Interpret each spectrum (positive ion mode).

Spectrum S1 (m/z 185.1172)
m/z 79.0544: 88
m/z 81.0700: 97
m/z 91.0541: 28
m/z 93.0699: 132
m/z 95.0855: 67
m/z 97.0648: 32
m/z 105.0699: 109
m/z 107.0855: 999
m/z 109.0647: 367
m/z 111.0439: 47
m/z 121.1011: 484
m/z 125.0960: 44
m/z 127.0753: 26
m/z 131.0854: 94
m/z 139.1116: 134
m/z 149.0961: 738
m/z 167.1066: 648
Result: The ion is C10H17O3+. RT = 4.7 min.
Fragment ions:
  m/z 79.0544 C6H7+
  m/z 81.0700 C6H9+
  m/z 93.0699 C7H9+
  m/z 95.0855 C7H11+
  m/z 105.0699 C8H9+
  m/z 107.0855 C8H11+
  m/z 109.0647 C7H9O+
  m/z 111.0439 C6H7O2+
  m/z 125.0960 C8H13O+
  m/z 131.0854 C10H11+
  m/z 139.1116 C9H15O+
  m/z 167.1066 C10H15O2+

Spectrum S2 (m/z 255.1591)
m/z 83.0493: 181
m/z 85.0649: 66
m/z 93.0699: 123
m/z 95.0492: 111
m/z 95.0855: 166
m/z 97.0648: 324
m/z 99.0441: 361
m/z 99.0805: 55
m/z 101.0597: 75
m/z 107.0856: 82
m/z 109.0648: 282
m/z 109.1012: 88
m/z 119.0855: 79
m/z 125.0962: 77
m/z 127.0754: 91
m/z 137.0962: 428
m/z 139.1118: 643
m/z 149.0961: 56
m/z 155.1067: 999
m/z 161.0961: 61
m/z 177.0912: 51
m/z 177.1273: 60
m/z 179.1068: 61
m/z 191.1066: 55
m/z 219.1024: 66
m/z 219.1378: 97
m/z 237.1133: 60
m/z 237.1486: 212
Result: The ion is C14H23O4+. RT = 4.6 min.
Fragment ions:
  m/z 83.0493 C5H7O+
  m/z 85.0649 C5H9O+
  m/z 93.0699 C7H9+
  m/z 95.0492 C6H7O+
  m/z 95.0855 C7H11+
  m/z 97.0648 C6H9O+
  m/z 99.0441 C5H7O2+
  m/z 99.0805 C6H11O+
  m/z 101.0597 C5H9O2+
  m/z 107.0856 C8H11+
  m/z 109.0648 C7H9O+
  m/z 109.1012 C8H13+
  m/z 119.0855 C9H11+
  m/z 125.0962 C8H13O+
  m/z 127.0754 C7H11O2+
  m/z 137.0962 C9H13O+
  m/z 139.1118 C9H15O+
  m/z 155.1067 C9H15O2+
  m/z 161.0961 C11H13O+
  m/z 177.0912 C11H13O2+
  m/z 177.1273 C12H17O+
  m/z 179.1068 C11H15O2+
  m/z 191.1066 C12H15O2+
  m/z 219.1378 C14H19O2+
  m/z 237.1486 C14H21O3+

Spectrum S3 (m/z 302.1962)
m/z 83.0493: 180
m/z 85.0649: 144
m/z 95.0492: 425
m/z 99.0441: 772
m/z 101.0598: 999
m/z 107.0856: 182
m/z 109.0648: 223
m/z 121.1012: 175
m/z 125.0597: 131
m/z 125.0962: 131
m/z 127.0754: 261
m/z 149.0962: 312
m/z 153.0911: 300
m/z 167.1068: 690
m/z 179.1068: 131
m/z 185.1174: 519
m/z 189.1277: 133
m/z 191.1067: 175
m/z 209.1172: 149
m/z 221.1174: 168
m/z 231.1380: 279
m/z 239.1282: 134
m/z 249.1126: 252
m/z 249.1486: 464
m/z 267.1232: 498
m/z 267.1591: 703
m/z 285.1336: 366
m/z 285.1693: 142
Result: Likely formula C15H24O5 ([M+NH4]+, ion C15H28NO5+). RT = 4.6 min.
Fragment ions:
  m/z 83.0493 C5H7O+
  m/z 85.0649 C5H9O+
  m/z 95.0492 C6H7O+
  m/z 99.0441 C5H7O2+
  m/z 101.0598 C5H9O2+
  m/z 107.0856 C8H11+
  m/z 109.0648 C7H9O+
  m/z 125.0597 C7H9O2+
  m/z 125.0962 C8H13O+
  m/z 127.0754 C7H11O2+
  m/z 153.0911 C9H13O2+
  m/z 167.1068 C10H15O2+
  m/z 185.1174 C10H17O3+
  m/z 189.1277 C13H17O+
  m/z 191.1067 C12H15O2+
  m/z 209.1172 C12H17O3+
  m/z 221.1174 C13H17O3+
  m/z 231.1380 C15H19O2+
  m/z 239.1282 C13H19O4+
  m/z 249.1486 C15H21O3+
  m/z 267.1591 C15H23O4+
  m/z 285.1693 C15H25O5+
Ranked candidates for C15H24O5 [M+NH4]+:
  0.06 CC1OC2CC3OC4CCCOC4CC3OC2CC1O
  0.06 CC1OC1CC1OC1CC1OC1CC1OCCCC1O
  0.04 OC(CC1OCCCC1O)C1C=CC2OCCCC2O1
  0.84 something else

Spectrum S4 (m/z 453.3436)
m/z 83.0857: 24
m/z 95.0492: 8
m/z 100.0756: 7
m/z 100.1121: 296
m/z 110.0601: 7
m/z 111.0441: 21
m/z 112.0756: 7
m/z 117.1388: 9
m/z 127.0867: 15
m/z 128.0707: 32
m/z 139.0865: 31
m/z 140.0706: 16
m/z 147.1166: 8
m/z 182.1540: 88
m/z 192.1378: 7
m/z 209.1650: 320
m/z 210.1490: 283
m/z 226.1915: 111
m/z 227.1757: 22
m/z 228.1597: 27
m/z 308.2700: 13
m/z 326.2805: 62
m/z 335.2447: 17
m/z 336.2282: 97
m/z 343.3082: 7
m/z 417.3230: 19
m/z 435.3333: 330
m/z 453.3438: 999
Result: The ion is C24H45N4O4+. Class: Lactams. RT = 4.7 min.
Fragment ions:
  m/z 83.0857 C6H11+
  m/z 100.1121 C6H14N+
  m/z 111.0441 C6H7O2+
  m/z 127.0867 C6H11N2O+
  m/z 128.0707 C6H10NO2+
  m/z 139.0865 C7H11N2O+
  m/z 140.0706 C7H10NO2+
  m/z 182.1540 C11H20NO+
  m/z 209.1650 C12H21N2O+
  m/z 210.1490 C12H20NO2+
  m/z 226.1915 C12H24N3O+
  m/z 227.1757 C12H23N2O2+
  m/z 228.1597 C12H22NO3+
  m/z 326.2805 C18H36N3O2+
  m/z 335.2447 C18H31N4O2+
  m/z 336.2282 C18H30N3O3+
  m/z 417.3230 C24H41N4O2+
  m/z 435.3333 C24H43N4O3+
  m/z 453.3438 precursor

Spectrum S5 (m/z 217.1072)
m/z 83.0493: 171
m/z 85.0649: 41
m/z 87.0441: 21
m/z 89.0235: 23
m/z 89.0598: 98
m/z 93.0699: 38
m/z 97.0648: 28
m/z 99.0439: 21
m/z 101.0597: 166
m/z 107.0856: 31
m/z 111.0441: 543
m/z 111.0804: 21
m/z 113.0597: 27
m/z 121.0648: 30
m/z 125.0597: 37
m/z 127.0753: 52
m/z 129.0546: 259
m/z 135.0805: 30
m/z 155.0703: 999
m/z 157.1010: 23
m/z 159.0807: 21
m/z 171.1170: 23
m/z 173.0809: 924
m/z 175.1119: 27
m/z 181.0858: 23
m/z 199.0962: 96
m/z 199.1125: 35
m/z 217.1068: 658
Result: The ion is C10H17O5+. RT = 4.7 min.
Fragment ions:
  m/z 83.0493 C5H7O+
  m/z 85.0649 C5H9O+
  m/z 89.0598 C4H9O2+
  m/z 101.0597 C5H9O2+
  m/z 111.0441 C6H7O2+
  m/z 127.0753 C7H11O2+
  m/z 129.0546 C6H9O3+
  m/z 155.0703 C8H11O3+
  m/z 173.0809 C8H13O4+
  m/z 199.0962 C10H15O4+
  m/z 217.1068 precursor

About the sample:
Source given for the study: environmental samples
Instrument: Q Exactive
Study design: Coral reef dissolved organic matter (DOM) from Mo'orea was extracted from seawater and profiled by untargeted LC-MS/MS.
Material: seawater DOM (PPL extract)
Method: Q Exactive LC-MS/MS, PPL extract
Setting: coral reef, Mo'orea
Dataset: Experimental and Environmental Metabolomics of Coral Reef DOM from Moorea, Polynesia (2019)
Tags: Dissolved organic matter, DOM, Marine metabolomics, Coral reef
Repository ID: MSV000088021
